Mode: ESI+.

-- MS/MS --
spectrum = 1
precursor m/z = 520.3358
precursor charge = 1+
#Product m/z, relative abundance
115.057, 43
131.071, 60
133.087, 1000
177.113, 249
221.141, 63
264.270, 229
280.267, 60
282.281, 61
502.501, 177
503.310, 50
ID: The ion is C22H50NO12+. Estimated probability 0.99. tR 139 s.
Peak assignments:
- 131.071 = C6H11O3+
- 133.087 = C6H13O3+
- 177.113 = C8H17O4+
- 221.141 = C10H21O5+
- 264.270 = C18H34N+
- 282.281 = C18H36NO+
- 503.310 = C22H47O12+ (loss of NH3)

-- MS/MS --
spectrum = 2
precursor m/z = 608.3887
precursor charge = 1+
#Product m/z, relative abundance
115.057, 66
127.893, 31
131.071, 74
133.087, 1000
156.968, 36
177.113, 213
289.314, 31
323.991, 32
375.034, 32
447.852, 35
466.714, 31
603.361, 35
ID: [M+NH4]+ of C26H54O14: HO-PEG13-OH, OCCOCCOCCOCCOCCOCCOCCOCCOCCOCCOCCOCCOCCO. Estimated probability 0.90. tR 143 s.
Peak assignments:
- 131.071 = C6H11O3+
- 133.087 = C6H13O3+
- 177.113 = C8H17O4+
Candidates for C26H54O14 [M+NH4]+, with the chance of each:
- HO-PEG13-OH, OCCOCCOCCOCCOCCOCCOCCOCCOCCOCCOCCOCCOCCO: 0.90
- not listed: 0.10

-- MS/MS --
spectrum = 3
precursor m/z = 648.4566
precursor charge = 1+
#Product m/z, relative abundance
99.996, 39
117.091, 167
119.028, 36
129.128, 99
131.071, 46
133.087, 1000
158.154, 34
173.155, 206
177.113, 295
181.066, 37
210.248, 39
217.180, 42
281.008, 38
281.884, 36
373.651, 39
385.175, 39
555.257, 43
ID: C30H66NO13+; most likely C30H62O13 as [M+NH4]+. No structure assigned. Estimated probability 0.95. tR 201 s.
Peak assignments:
- 117.091 = C6H13O2+
- 129.128 = C8H17O+
- 131.071 = C6H11O3+
- 133.087 = C6H13O3+
- 173.155 = C10H21O2+
- 177.113 = C8H17O4+
Candidates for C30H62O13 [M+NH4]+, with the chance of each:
- CCCCCCOCCOCCOCCOCCOCCOCCOCCOCCOCCOCCOCCOCCO: 0.48
- CCC(C)CCOCCOCCOCCOCCOCCOCCOCCOCCOCCOCCOCCOCCO (in silico): 0.03
- not listed: 0.49

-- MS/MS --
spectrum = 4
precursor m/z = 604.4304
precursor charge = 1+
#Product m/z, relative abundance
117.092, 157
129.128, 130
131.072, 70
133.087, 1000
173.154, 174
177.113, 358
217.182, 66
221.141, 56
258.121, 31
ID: C28H62NO12+; most likely C28H58O12 as [M+NH4]+. No structure assigned. Likely class: Organooxygen compounds. Estimated probability 0.98. tR 203 s.
Peak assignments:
- 117.092 = C6H13O2+
- 129.128 = C8H17O+
- 131.072 = C6H11O3+
- 133.087 = C6H13O3+
- 173.154 = C10H21O2+
- 177.113 = C8H17O4+
Candidates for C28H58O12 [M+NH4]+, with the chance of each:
- CCCCCCOCCOCCOCCOCCOCCOCCOCCOCCOCCOCCOCCO: 0.47
- CCC(C)CCOCCOCCOCCOCCOCCOCCOCCOCCOCCOCCOCCO (in silico): 0.05
- not listed: 0.48

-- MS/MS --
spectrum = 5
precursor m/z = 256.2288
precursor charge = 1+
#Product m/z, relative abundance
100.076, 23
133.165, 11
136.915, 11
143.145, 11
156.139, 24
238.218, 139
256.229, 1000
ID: Best ion formula, uncertain: C15H30NO2+. Estimated probability 0.74. tR 240 s.
Peak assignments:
- 100.076 = C5H10NO+ (loss of C10H20O)
- 143.145 = C9H19O+ (loss of C6H11NO)
- 156.139 = C9H18NO+ (loss of C6H12O)
- 238.218 = C15H28NO+ (loss of H2O)
- 256.229 = precursor

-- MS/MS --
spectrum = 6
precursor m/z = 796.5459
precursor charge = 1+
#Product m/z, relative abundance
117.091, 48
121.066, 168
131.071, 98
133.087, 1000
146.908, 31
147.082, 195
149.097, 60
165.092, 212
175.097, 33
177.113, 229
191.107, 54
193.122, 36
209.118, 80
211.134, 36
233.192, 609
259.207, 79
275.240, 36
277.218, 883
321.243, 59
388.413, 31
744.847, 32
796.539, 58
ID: C40H78NO14+; most likely C40H74O14 as [M+NH4]+. No structure assigned. Estimated probability 0.91. tR 337 s.
Peak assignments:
- 117.091 = C6H13O2+
- 121.066 = C8H9O+
- 131.071 = C6H11O3+
- 133.087 = C6H13O3+
- 147.082 = C10H11O+
- 149.097 = C10H13O+
- 165.092 = C10H13O2+
- 177.113 = C8H17O4+
- 209.118 = C12H17O3+
- 233.192 = C16H25O+
- 259.207 = C18H27O+
- 277.218 = C18H29O2+
- 321.243 = C20H33O3+
- 796.539 = precursor
Candidates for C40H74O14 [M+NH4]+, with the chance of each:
- Triton X-100.13, CC(C)(C)CC(C)(C)c1ccc(OCCOCCOCCOCCOCCOCCOCCOCCOCCOCCOCCOCCOCCO)cc1: 0.46
- CCCCCCCCc1ccc(OCCOCCOCCOCCOCCOCCOCCOCCOCCOCCOCCOCCOCCO)cc1: 0.13
- not listed: 0.41

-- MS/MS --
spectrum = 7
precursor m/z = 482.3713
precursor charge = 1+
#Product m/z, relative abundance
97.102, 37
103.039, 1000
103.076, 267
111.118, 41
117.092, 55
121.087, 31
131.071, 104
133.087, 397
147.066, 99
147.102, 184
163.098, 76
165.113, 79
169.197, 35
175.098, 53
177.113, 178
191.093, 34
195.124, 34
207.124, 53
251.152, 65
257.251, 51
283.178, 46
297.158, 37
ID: C24H52NO8+; most likely C24H48O8 as [M+NH4]+. No structure assigned. Estimated probability 0.99. tR 340 s.
Peak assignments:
- 103.039 = C4H7O3+
- 103.076 = C5H11O2+
- 111.118 = C8H15+
- 117.092 = C6H13O2+
- 131.071 = C6H11O3+
- 133.087 = C6H13O3+
- 147.066 = C6H11O4+
- 147.102 = C7H15O3+
- 163.098 = C7H15O4+
- 165.113 = C7H17O4+
- 175.098 = C8H15O4+
- 177.113 = C8H17O4+
- 207.124 = C9H19O5+
- 283.178 = C12H27O7+ (loss of C12H25NO)
Candidates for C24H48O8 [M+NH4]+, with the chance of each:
- 3,6,9,12,15,18-Hexaoxatriacontanoic acid, CCCCCCCCCCCCOCCOCCOCCOCCOCCOCC(=O)O: 0.35
- not listed: 0.65

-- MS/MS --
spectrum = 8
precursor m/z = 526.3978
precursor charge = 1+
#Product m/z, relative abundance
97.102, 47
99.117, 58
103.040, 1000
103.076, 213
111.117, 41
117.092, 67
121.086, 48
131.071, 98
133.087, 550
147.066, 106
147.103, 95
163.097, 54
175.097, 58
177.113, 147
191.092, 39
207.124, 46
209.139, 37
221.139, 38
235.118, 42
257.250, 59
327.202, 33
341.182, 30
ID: C26H56NO9+; most likely C26H52O9 as [M+NH4]+. No structure assigned. Estimated probability 0.96. tR 340 s.
Peak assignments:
- 97.102 = C7H13+
- 99.117 = C7H15+
- 103.040 = C4H7O3+
- 103.076 = C5H11O2+
- 111.117 = C8H15+
- 117.092 = C6H13O2+
- 121.086 = C5H13O3+
- 131.071 = C6H11O3+
- 133.087 = C6H13O3+
- 147.066 = C6H11O4+
- 147.103 = C7H15O3+
- 163.097 = C7H15O4+
- 175.097 = C8H15O4+
- 177.113 = C8H17O4+
- 207.124 = C9H19O5+
- 235.118 = C10H19O6+
- 257.250 = C16H33O2+

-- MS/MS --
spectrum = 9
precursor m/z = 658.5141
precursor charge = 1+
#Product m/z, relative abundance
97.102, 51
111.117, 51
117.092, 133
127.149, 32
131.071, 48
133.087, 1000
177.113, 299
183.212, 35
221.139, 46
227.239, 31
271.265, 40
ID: C33H72NO11+; most likely C33H68O11 as [M+NH4]+. No structure assigned. Likely class: Organooxygen compounds. Estimated probability 0.96. tR 374 s.
Peak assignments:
- 97.102 = C7H13+
- 111.117 = C8H15+
- 117.092 = C6H13O2+
- 131.071 = C6H11O3+
- 133.087 = C6H13O3+
- 177.113 = C8H17O4+
- 221.139 = C10H21O5+
- 271.265 = C17H35O2+
Candidates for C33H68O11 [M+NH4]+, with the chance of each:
- CC(C)CCCCCCCCCCOCCOCCOCCOCCOCCOCCOCCOCCOCCOCCO: 0.24
- C13-Alcohol-10-ethoxylate, CCCCCCCCCCCCCOCCOCCOCCOCCOCCOCCOCCOCCOCCOCCO: 0.20
- not listed: 0.56

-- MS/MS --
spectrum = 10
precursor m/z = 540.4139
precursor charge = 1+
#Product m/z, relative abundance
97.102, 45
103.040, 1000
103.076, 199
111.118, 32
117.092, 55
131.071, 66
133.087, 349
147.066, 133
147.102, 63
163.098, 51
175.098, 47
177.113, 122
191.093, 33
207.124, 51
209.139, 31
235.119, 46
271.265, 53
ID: C27H58NO9+; most likely C27H54O9 as [M+NH4]+. No structure assigned. Estimated probability 0.96. tR 383 s.
Peak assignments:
- 97.102 = C7H13+
- 103.040 = C4H7O3+
- 103.076 = C5H11O2+
- 117.092 = C6H13O2+
- 131.071 = C6H11O3+
- 133.087 = C6H13O3+
- 147.066 = C6H11O4+
- 147.102 = C7H15O3+
- 163.098 = C7H15O4+
- 175.098 = C8H15O4+
- 177.113 = C8H17O4+
- 207.124 = C9H19O5+
- 235.119 = C10H19O6+
- 271.265 = C17H35O2+
Candidates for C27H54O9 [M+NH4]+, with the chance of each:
- CCCCCCCCCCCCCOCCOCCOCCOCCOCCOCCOCC(=O)O: 0.38
- not listed: 0.62

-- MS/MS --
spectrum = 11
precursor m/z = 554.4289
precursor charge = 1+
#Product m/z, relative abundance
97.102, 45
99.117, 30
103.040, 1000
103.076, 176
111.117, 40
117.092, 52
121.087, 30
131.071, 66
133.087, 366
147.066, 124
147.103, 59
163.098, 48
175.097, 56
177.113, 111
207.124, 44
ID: C28H60NO9+; most likely C28H56O9 as [M+NH4]+. No structure assigned. Estimated probability 0.95. tR 419 s.
Peak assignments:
- 97.102 = C7H13+
- 103.040 = C4H7O3+
- 103.076 = C5H11O2+
- 111.117 = C8H15+
- 117.092 = C6H13O2+
- 131.071 = C6H11O3+
- 133.087 = C6H13O3+
- 147.066 = C6H11O4+
- 147.103 = C7H15O3+
- 163.098 = C7H15O4+
- 175.097 = C8H15O4+
- 177.113 = C8H17O4+
- 207.124 = C9H19O5+

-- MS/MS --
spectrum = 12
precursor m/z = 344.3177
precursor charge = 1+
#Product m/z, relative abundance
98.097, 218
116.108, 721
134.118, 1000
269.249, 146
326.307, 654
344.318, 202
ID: C20H42NO3+; most likely C20H41NO3 as [M+H]+. No structure assigned. Likely class: Fatty Acyls. Estimated probability 1.00. tR 472 s.
Peak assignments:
- 98.097 = C6H12N+
- 116.108 = C6H14NO+
- 134.118 = C6H16NO2+
- 269.249 = C17H33O2+ (loss of C3H9NO)
- 326.307 = C20H40NO2+ (loss of H2O)
- 344.318 = precursor
Candidates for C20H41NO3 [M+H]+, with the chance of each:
- N,N-bis(2-hydroxypropyl)tetradecanamide, CCCCCCCCCCCCCC(=O)N(CC(C)O)CC(C)O: 0.48
- not listed: 0.52

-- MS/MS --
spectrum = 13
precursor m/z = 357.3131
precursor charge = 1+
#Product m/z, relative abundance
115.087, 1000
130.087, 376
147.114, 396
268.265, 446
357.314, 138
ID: The ion is C20H41N2O3+. Likely class: Carboxylic acids and derivatives. Estimated probability 1.00. tR 478 s.
Peak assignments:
- 115.087 = C5H11N2O+
- 130.087 = C6H12NO2+
- 147.114 = C6H15N2O2+
- 268.265 = C17H34NO+ (loss of C3H7NO2)
- 357.314 = precursor

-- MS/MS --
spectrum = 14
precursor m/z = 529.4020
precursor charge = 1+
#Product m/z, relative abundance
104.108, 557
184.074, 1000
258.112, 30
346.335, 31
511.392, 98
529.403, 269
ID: Formula only (level 4): ion C32H53N2O4+; adduct uncertain. tR 491 s.
Peak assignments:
- 104.108 = C5H14NO+
- 184.074 = C9H12O4+•
- 511.392 = C32H51N2O3+ (loss of H2O)
- 529.403 = precursor

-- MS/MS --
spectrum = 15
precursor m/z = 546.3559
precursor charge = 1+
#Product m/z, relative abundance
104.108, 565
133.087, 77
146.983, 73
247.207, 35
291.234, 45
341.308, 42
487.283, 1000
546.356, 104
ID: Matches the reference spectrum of LPC 18:0: C26H54NO7P, ion [M+Na]+. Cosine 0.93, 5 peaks. tR 557 s.
Peak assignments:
- 104.108 = C5H14NO+
- 146.983 = C2H5NaO4P+
- 341.308 = C21H41O3+
- 487.283 = C23H45NaO7P+ (loss of C3H9N)
- 546.356 = precursor

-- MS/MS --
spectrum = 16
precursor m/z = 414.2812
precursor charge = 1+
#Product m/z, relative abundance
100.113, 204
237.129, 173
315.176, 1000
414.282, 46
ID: C29H36NO+; most likely C29H35NO as [M+H]+. No structure assigned. Likely class: Benzene and substituted derivatives. Estimated probability 0.98. tR 564 s.
Peak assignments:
- 100.113 = C6H14N+
- 237.129 = C17H17O+ (loss of C12H19N)
- 315.176 = C23H23O+ (loss of C6H13N)
- 414.282 = precursor

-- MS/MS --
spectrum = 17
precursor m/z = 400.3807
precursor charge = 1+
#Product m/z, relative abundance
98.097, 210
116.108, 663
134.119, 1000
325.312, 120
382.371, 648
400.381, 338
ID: C24H50NO3+; most likely C24H49NO3 as [M+H]+. No structure assigned. Likely class: Fatty Acyls. Estimated probability 0.99. tR 699 s.
Peak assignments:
- 98.097 = C6H12N+
- 116.108 = C6H14NO+
- 134.119 = C6H16NO2+
- 325.312 = C21H41O2+ (loss of C3H9NO)
- 382.371 = C24H48NO2+ (loss of H2O)
- 400.381 = precursor
Candidates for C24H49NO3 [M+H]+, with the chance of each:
- N,N-bis(2-hydroxypropyl)octadecanamide, CCCCCCCCCCCCCCCCCC(=O)N(CC(C)O)CC(C)O: 0.23
- not listed: 0.77

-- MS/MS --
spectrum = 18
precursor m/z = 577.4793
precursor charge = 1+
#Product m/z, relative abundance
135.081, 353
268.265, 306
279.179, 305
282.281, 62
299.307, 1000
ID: Level 4: C35H64N2O2S | [M+H]+. tR 863 s.
Peak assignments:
- 135.081 = C9H11O+
- 268.265 = C17H34NO+
- 279.179 = C17H27OS+
- 282.281 = C18H36NO+
- 299.307 = C18H39N2O+

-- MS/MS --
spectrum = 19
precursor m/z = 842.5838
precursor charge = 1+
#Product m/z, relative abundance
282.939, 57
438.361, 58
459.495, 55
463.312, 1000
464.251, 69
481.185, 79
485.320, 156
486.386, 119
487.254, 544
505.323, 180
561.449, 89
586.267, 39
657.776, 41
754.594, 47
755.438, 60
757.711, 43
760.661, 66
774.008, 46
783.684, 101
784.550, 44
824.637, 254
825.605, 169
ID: No confident match or formula. tR 865 s.

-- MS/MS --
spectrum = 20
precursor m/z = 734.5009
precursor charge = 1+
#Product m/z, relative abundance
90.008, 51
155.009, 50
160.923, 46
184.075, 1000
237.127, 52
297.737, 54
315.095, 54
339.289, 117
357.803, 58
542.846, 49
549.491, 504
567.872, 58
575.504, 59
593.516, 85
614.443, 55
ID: Level 3: PS 32:1 | C38H72NO10P | [M+H]+. Sum composition; the individual chains are not resolved. tR 898 s.
Peak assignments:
- 237.127 = C10H22O4P+
- 549.491 = C35H65O4+ (loss of C3H8NO6P)
- 593.516 = C37H69O5+ (loss of CH4NO5P)
- 614.443 = C30H65NO9P+ (loss of C8H8O)

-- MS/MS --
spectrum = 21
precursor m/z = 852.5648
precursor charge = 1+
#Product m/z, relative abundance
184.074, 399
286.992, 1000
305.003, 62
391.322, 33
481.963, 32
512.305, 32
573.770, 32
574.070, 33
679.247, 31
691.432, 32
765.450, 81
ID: Unknown. tR 905 s.

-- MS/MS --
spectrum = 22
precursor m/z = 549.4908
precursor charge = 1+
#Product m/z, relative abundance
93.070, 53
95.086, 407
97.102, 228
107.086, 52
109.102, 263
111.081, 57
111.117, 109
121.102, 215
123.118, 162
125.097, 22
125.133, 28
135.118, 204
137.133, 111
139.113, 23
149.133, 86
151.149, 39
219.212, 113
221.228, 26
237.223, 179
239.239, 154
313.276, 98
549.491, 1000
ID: The ion is C35H65O4+. Likely class: Glycerolipids. Estimated probability 0.99. tR 917 s.
Peak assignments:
- 93.070 = C7H9+
- 95.086 = C7H11+
- 97.102 = C7H13+
- 107.086 = C8H11+
- 109.102 = C8H13+
- 111.081 = C7H11O+
- 111.117 = C8H15+
- 121.102 = C9H13+
- 123.118 = C9H15+
- 125.097 = C8H13O+
- 125.133 = C9H17+
- 135.118 = C10H15+
- 137.133 = C10H17+
- 139.113 = C9H15O+
- 149.133 = C11H17+
- 151.149 = C11H19+
- 219.212 = C16H27+
- 221.228 = C16H29+
- 237.223 = C16H29O+
- 239.239 = C16H31O+
- 313.276 = C19H37O3+
- 549.491 = precursor

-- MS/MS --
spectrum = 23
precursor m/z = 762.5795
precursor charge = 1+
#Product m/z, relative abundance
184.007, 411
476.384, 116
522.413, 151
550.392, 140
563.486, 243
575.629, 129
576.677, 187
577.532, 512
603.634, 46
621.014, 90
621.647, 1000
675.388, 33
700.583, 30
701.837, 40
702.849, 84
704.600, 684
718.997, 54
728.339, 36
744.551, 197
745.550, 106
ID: Unknown. tR 987 s.

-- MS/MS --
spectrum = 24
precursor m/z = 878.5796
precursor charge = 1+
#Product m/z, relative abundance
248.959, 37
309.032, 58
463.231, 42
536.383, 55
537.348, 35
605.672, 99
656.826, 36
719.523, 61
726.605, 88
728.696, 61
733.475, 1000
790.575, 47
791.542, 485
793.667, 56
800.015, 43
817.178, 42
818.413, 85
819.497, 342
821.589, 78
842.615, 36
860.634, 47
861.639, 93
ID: Not annotated. tR 999 s.

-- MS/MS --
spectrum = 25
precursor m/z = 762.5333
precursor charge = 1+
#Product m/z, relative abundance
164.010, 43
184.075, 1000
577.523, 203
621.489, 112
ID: C40H77NO10P+; most likely C40H76NO10P as [M+H]+. No structure assigned. Estimated probability 0.98. tR 1099 s.
Peak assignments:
- 184.075 = C5H15NO4P+
- 577.523 = C37H69O4+ (loss of C3H8NO6P)
- 621.489 = C34H70O7P+ (loss of C6H7NO3)

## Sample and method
Organism or sample type: Homo sapiens
Mass spectrometer: LTQ Orbitrap Velos
Preparation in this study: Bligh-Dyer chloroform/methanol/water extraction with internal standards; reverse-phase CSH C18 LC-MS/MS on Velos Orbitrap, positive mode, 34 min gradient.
Treatment: viral protein NSP4 plasmid
Material: cells
Strain: HEK293T
Time: 48 h
Project: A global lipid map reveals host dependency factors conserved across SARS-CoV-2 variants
